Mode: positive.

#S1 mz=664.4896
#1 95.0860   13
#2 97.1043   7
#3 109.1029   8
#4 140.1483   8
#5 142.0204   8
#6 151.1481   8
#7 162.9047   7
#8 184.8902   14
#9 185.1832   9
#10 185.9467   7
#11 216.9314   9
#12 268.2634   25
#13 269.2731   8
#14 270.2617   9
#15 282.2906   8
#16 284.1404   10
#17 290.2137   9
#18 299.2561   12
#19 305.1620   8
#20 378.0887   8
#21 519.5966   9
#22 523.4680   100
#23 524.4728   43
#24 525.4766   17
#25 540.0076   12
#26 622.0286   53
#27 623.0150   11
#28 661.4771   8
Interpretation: Level 3: PE 30:0 | C35H70NO8P | [M+H]+. Retention 15.2 min.
Fragment ions: 95.0860: C7H11+ | 109.1029: C8H13+ | 151.1481: C11H19+ | 268.2634: C17H34NO+ | 290.2137: C18H28NO2+ | 299.2561: C18H35O3+

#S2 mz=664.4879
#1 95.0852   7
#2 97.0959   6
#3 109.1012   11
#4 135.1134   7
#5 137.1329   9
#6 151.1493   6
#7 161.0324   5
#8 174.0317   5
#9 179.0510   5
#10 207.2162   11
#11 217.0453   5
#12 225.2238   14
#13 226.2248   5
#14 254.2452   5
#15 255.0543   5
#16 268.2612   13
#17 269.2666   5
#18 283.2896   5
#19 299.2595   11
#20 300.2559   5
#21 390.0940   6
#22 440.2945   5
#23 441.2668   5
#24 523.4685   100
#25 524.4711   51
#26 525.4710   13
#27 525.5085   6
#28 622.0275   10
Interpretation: Lipid: PE 30:0 (C35H70NO8P, [M+H]+). Retention 10.2 min.
Fragment ions: 95.0852: C7H11+ | 109.1012: C8H13+ | 137.1329: C10H17+ | 151.1493: C11H19+ | 174.0317: C6H9NO3P+ | 179.0510: C13H7O+ | 217.0453: C5H14O7P+ | 225.2238: C15H29O+ | 254.2452: C16H32NO+ | 268.2612: C17H34NO+ | 299.2595: C18H35O3+ | 300.2559: C17H34NO3+ | 523.4685: C33H63O4+ | 524.4711: C32H62NO4+

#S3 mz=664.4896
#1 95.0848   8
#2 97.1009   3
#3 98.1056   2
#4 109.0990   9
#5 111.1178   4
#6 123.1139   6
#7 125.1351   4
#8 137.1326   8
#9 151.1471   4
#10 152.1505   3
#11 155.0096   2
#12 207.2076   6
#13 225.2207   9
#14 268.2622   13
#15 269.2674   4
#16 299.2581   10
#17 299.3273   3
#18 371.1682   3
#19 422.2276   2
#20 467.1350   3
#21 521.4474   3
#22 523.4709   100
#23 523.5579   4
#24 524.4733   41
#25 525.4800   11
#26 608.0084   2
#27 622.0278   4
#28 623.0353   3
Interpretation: Lipid: PE 30:0 (C35H70NO8P, [M+H]+). Retention 10.4 min.
Fragment ions: 95.0848: C7H11+ | 111.1178: C8H15+ | 137.1326: C10H17+ | 225.2207: C15H29O+ | 268.2622: C17H34NO+ | 299.2581: C18H35O3+ | 523.4709: C33H63O4+

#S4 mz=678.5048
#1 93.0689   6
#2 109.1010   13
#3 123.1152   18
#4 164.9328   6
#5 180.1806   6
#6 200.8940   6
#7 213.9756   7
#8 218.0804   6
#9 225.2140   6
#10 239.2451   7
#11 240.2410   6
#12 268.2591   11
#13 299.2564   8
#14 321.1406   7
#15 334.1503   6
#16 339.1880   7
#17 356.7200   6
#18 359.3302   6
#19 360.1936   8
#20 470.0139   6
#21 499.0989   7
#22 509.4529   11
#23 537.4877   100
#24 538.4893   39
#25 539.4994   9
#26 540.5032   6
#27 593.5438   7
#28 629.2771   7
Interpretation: Level 3: PE 31:0 | C36H72NO8P | [M+H]+. Retention 18.3 min.
Fragment ions: 93.0689: C7H9+ | 109.1010: C8H13+ | 123.1152: C9H15+ | 213.9756: C3H5NO8P+ | 299.2564: C18H35O3+ | 359.3302: C25H43O+ | 537.4877: C34H65O4+

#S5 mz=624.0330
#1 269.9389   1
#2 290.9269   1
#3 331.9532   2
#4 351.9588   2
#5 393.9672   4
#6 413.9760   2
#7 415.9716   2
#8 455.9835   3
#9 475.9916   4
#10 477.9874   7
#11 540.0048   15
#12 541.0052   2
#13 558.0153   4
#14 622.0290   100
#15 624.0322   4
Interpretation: No confident match or formula. Retention 14.5 min.

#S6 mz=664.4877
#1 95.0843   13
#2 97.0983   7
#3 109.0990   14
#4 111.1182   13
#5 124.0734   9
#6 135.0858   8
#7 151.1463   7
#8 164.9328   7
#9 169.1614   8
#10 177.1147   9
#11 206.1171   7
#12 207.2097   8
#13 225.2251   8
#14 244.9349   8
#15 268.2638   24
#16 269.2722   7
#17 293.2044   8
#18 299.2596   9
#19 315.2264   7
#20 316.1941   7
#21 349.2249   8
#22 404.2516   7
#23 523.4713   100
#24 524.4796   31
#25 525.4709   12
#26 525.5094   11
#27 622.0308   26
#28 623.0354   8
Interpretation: PE 30:0, C35H70NO8P, [M+H]+; phosphatidylethanolamine by its class-specific fragments. Only the total of carbons and double bonds is known. Retention 14.5 min.
Fragment ions: 95.0843: C7H11+ | 111.1182: C8H15+ | 206.1171: C12H16NO2+ | 207.2097: C15H27+ | 268.2638: C17H34NO+ | 299.2596: C18H35O3+ | 404.2516: C20H39NO5P+ | 523.4713: C33H63O4+

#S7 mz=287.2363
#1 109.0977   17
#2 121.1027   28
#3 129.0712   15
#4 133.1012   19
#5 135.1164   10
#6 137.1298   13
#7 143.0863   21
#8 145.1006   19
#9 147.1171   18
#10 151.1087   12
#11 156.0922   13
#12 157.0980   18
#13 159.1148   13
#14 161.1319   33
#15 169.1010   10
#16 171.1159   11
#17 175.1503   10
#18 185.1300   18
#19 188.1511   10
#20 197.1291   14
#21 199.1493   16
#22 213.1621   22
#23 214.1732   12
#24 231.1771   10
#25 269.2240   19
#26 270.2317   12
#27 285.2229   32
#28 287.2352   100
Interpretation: The ion is C20H31O+. Confidence 1.00. Retention 14.9 min.
Fragment ions: 121.1027: C9H13+ | 129.0712: C10H9+ | 133.1012: C10H13+ | 135.1164: C10H15+ | 143.0863: C11H11+ | 145.1006: C11H13+ | 147.1171: C11H15+ | 161.1319: C12H17+ | 171.1159: C13H15+ | 175.1503: C13H19+ | 199.1493: C15H19+ loss of C5H12O | 213.1621: C16H21+ loss of C4H10O | 231.1771: C16H23O+ loss of C4H8 | 269.2240: C20H29+ loss of H2O | 287.2352: C20H31O+ precursor

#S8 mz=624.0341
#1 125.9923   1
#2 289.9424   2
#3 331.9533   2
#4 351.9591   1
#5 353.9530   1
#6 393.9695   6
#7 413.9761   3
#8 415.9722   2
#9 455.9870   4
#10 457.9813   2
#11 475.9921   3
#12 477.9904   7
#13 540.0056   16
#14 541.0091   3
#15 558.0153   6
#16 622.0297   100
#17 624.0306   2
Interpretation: No confident match or formula. Retention 11.5 min.

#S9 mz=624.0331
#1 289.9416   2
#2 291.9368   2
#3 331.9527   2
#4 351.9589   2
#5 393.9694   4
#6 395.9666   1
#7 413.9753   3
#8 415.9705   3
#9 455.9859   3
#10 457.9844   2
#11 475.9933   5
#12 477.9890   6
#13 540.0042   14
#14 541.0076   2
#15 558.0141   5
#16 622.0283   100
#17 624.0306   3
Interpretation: Not annotated. Retention 18.4 min.

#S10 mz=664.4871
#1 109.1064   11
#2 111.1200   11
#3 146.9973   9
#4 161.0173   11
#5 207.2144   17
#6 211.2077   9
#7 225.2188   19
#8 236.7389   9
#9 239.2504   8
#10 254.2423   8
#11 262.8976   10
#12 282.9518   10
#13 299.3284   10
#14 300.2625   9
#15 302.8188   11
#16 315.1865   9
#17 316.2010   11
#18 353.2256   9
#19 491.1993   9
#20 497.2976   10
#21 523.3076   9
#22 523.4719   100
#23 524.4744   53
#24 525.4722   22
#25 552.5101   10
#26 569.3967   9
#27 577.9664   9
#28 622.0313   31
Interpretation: Fragments are those of a phosphatidylethanolamine. Mass fits PE 30:0, C35H70NO8P, as [M+H]+. Only the total of carbons and double bonds is known. Retention 14.4 min.
Fragment ions: 211.2077: C14H27O+ | 225.2188: C15H29O+ | 299.3284: C20H43O+ | 316.2010: C16H31NO3P+ | 523.4719: C33H63O4+ | 569.3967: C32H58O6P+ loss of C3H13NO2

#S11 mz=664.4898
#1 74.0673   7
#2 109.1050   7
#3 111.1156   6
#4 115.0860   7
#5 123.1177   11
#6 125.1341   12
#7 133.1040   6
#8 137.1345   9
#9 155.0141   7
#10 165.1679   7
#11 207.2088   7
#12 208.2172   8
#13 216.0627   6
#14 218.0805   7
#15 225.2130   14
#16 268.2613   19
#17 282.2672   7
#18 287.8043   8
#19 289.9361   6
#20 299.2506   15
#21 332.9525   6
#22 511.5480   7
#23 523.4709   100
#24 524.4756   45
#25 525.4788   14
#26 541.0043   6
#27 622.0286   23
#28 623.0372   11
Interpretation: Lipid: PE 30:0 (C35H70NO8P, [M+H]+). Only the total of carbons and double bonds is known. Retention 15.2 min.
Fragment ions: 111.1156: C8H15+ | 123.1177: C9H15+ | 125.1341: C9H17+ | 137.1345: C10H17+ | 207.2088: C15H27+ | 216.0627: C5H15NO6P+ | 268.2613: C17H34NO+ | 511.5480: C34H71O2+ | 523.4709: C33H63O4+

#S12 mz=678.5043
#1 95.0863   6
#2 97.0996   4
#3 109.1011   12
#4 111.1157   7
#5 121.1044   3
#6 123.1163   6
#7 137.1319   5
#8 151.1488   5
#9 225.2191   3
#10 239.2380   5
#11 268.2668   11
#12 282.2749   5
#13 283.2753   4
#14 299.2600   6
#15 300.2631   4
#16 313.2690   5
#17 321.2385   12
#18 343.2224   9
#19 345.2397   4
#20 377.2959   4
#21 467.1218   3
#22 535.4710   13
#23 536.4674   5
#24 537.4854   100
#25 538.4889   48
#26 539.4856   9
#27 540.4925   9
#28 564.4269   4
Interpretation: Lipid: PE 31:0 (C36H72NO8P, [M+H]+). Retention 14.6 min.
Fragment ions: 95.0863: C7H11+ | 97.0996: C7H13+ | 109.1011: C8H13+ | 111.1157: C8H15+ | 123.1163: C9H15+ | 137.1319: C10H17+ | 151.1488: C11H19+ | 239.2380: C16H31O+ | 268.2668: C17H34NO+ | 299.2600: C18H35O3+ | 535.4710: C34H63O4+ | 536.4674: C33H62NO4+ | 537.4854: C34H65O4+

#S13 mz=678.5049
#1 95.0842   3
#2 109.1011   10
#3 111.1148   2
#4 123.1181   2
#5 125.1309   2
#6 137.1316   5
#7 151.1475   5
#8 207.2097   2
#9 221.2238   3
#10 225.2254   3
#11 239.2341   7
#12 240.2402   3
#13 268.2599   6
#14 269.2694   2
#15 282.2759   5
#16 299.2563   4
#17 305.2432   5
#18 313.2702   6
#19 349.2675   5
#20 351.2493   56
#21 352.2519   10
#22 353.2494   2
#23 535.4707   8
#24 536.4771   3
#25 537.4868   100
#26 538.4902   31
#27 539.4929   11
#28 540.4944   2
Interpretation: Lipid: PE 31:0 (C36H72NO8P, [M+H]+). Sum composition; the individual chains are not resolved. Retention 14.8 min.
Fragment ions: 109.1011: C8H13+ | 137.1316: C10H17+ | 151.1475: C11H19+ | 299.2563: C18H35O3+ | 351.2493: C21H35O4+ | 535.4707: C34H63O4+ | 537.4868: C34H65O4+

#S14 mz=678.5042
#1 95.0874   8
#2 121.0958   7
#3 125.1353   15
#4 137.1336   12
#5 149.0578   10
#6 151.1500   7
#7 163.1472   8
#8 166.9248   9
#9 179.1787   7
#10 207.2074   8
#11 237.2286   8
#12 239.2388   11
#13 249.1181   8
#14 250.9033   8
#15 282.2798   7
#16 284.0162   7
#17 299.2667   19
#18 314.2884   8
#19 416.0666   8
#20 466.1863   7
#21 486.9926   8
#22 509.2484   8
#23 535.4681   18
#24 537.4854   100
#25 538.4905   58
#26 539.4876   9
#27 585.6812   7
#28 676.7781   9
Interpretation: PE 31:0, C36H72NO8P, [M+H]+; phosphatidylethanolamine by its class-specific fragments. Retention 14.4 min.
Fragment ions: 95.0874: C7H11+ | 137.1336: C10H17+ | 151.1500: C11H19+ | 163.1472: C12H19+ | 179.1787: C13H23+ | 239.2388: C16H31O+ | 282.2798: C18H36NO+ | 537.4854: C34H65O4+

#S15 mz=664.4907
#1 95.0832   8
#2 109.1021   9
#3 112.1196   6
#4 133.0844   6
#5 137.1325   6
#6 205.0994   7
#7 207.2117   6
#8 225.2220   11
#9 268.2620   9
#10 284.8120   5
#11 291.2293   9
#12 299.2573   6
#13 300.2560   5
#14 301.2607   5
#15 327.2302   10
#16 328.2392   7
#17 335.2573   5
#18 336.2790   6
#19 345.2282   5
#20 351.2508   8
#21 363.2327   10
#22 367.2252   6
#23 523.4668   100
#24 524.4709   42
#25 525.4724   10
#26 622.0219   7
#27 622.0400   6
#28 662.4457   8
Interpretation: Level 3: PE 30:0 | C35H70NO8P | [M+H]+. Sum composition; the individual chains are not resolved. Retention 14.7 min.
Fragment ions: 109.1021: C8H13+ | 137.1325: C10H17+ | 207.2117: C15H27+ | 225.2220: C15H29O+ | 268.2620: C17H34NO+ | 291.2293: C19H31O2+ | 299.2573: C18H35O3+ | 300.2560: C17H34NO3+ | 335.2573: C21H35O3+ | 351.2508: C21H35O4+ | 367.2252: C17H36O6P+

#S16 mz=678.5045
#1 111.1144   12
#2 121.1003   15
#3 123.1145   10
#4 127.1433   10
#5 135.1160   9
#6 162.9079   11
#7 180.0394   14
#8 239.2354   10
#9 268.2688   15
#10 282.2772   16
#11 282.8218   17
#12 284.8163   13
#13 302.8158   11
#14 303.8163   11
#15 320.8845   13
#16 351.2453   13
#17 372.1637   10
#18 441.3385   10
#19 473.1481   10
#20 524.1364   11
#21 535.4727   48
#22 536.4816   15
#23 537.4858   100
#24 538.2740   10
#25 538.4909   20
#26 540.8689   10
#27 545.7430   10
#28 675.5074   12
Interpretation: PE 31:0, C36H72NO8P, [M+H]+; phosphatidylethanolamine by its class-specific fragments. Retention 11.2 min.
Fragment ions: 121.1003: C9H13+ | 135.1160: C10H15+ | 239.2354: C16H31O+ | 282.2772: C18H36NO+ | 535.4727: C34H63O4+ | 536.4816: C30H67NO4P+ | 537.4858: C34H65O4+

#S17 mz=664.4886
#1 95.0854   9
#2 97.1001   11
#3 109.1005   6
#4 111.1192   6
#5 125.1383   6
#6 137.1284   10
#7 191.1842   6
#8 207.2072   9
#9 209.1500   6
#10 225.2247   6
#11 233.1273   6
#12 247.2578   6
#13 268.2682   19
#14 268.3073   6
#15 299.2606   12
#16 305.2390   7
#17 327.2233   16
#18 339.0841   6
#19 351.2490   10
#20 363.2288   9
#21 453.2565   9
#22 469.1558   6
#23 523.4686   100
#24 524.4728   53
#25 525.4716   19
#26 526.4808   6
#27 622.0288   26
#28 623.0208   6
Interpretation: Fragments are those of a phosphatidylethanolamine. Mass fits PE 30:0, C35H70NO8P, as [M+H]+. Only the total of carbons and double bonds is known. Retention 14.7 min.
Fragment ions: 95.0854: C7H11+ | 97.1001: C7H13+ | 109.1005: C8H13+ | 453.2565: C21H42O8P+ | 523.4686: C33H63O4+

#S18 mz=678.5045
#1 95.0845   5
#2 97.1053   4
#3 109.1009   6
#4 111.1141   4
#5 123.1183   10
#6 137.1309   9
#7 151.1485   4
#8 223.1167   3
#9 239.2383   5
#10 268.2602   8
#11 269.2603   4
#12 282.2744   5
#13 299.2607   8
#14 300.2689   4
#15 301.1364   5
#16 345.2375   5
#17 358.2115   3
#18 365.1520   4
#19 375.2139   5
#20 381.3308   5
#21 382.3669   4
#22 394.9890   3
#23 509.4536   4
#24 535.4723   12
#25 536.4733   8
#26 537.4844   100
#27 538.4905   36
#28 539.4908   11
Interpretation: [M+H]+ of PE 31:0, C36H72NO8P (rule-based lipid annotation). Sum composition; the individual chains are not resolved. Retention 14.6 min.
Fragment ions: 95.0845: C7H11+ | 109.1009: C8H13+ | 123.1183: C9H15+ | 137.1309: C10H17+ | 151.1485: C11H19+ | 239.2383: C16H31O+ | 375.2139: C15H36O8P+ | 535.4723: C34H63O4+ | 537.4844: C34H65O4+

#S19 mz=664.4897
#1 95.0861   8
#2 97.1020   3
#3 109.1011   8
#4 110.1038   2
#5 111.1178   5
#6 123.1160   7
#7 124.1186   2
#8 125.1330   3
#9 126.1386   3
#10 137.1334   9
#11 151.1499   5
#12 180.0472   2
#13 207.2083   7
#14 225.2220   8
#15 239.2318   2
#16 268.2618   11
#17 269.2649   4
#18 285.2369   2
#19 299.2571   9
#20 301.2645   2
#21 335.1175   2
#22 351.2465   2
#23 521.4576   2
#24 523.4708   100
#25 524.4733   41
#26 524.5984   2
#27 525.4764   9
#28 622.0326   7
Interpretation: [M+H]+ of PE 30:0, C35H70NO8P (rule-based lipid annotation). Only the total of carbons and double bonds is known. Retention 11.0 min.
Fragment ions: 95.0861: C7H11+ | 109.1011: C8H13+ | 111.1178: C8H15+ | 123.1160: C9H15+ | 137.1334: C10H17+ | 151.1499: C11H19+ | 225.2220: C15H29O+ | 268.2618: C17H34NO+ | 299.2571: C18H35O3+ | 523.4708: C33H63O4+

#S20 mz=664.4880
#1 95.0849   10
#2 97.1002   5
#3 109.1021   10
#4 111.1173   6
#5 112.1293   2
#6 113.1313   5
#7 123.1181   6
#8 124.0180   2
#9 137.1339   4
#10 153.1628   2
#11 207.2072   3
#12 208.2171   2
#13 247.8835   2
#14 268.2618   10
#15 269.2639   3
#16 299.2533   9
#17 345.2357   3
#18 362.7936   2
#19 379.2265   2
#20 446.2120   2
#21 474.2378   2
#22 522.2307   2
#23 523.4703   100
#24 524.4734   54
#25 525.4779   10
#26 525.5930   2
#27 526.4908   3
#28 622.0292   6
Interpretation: phosphatidylethanolamine; PE 30:0; C35H70NO8P; [M+H]+. Retention 10.5 min.
Fragment ions: 95.0849: C7H11+ | 97.1002: C7H13+ | 109.1021: C8H13+ | 111.1173: C8H15+ | 113.1313: C8H17+ | 123.1181: C9H15+ | 137.1339: C10H17+ | 268.2618: C17H34NO+ | 523.4703: C33H63O4+

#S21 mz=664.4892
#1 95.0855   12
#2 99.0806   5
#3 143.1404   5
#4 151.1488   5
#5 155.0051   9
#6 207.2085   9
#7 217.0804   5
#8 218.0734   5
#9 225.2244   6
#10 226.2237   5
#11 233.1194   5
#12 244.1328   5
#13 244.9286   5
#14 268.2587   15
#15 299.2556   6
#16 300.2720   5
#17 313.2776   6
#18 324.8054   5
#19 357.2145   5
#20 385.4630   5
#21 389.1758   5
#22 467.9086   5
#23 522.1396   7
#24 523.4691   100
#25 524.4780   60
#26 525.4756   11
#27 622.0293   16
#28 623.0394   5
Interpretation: phosphatidylethanolamine; PE 30:0; C35H70NO8P; [M+H]+. Retention 10.2 min.
Fragment ions: 95.0855: C7H11+ | 99.0806: C6H11O+ | 151.1488: C11H19+ | 207.2085: C15H27+ | 299.2556: C18H35O3+ | 300.2720: C21H34N+ | 523.4691: C33H63O4+

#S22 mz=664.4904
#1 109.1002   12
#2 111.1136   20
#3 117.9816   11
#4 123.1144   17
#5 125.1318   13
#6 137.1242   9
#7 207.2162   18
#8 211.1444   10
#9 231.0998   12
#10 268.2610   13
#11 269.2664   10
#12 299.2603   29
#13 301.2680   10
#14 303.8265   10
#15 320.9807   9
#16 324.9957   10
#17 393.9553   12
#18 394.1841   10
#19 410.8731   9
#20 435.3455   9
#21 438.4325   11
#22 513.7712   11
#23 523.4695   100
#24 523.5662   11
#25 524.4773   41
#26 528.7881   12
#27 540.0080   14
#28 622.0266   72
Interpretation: phosphatidylethanolamine; PE 30:0; C35H70NO8P; [M+H]+. Retention 11.5 min.
Fragment ions: 109.1002: C8H13+ | 125.1318: C9H17+ | 211.1444: C9H24O3P+ | 268.2610: C17H34NO+ | 299.2603: C18H35O3+ | 438.4325: C28H56NO2+ | 523.4695: C33H63O4+

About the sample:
MS platform: maXis
Study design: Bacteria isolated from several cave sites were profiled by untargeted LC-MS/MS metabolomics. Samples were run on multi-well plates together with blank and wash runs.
Run type: blank
Title: Cave Bacteria Metabolic Profiling
Tags: Cave Bacteria
